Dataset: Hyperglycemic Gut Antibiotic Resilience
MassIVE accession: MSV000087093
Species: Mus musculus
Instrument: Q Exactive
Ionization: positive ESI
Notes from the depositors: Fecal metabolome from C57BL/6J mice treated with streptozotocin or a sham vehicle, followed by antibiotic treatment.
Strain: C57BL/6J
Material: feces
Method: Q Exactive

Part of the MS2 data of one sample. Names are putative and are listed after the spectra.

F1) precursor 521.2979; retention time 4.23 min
70.065	204 [C4H8N+]
84.081	119 [C5H10N+]
100.076	426 [C5H10NO+]
116.071	238 [C5H10NO2+]
118.086	999 [C5H12NO2+]
120.081	234 [C8H10N+]
231.170	270 [C11H23N2O3+]
259.165	265 [C12H23N2O4+]
263.139	238 [C14H19N2O3+]
406.234	171 [C21H32N3O5+]
F2) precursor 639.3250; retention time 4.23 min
70.065	627 [C4H8N+]
86.096	784 [C5H12N+]
116.071	999 [C5H10NO2+]
120.081	898 [C8H10N+]
152.070	293 [C8H10NO2+]
263.139	826 [C14H19N2O3+]
265.154	347 [C14H21N2O3+]
295.166	349 [C15H23N2O4+]
323.159	392 [C16H23N2O5+]
470.230	364 [C27H34O7+•]
F3) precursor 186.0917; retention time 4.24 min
100.967	33
130.065	196 [C9H8N+]
133.965	29
141.069	23 [C11H9+]
142.065	39 [C10H8N+]
143.073	96 [C10H9N+•]
156.081	48 [C11H10N+]
168.080	39 [C12H10N+]
184.076	128
186.091	999 [C12H12NO+ precursor]

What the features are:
F1 (521.2979): Ion C26H41N4O7+, likely [M+H]+ of C26H40N4O7; structure open.
F2 (639.3250): Ion C30H47N4O11+, likely [M+H]+ of C30H46N4O11; structure open. Confidence 0.95.
Structure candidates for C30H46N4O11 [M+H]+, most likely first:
CCC(C)C(NC(=O)C(NCC(=O)C(O)C(O)C(O)CO)C(C)O)C(=O)NC(Cc1ccccc1)C(=O)N1CCCC1C(=O)O (in silico) (22%)
not listed (78%)
F3 (186.0917): Formula only (level 4): C12H11NO, [M+H]+.
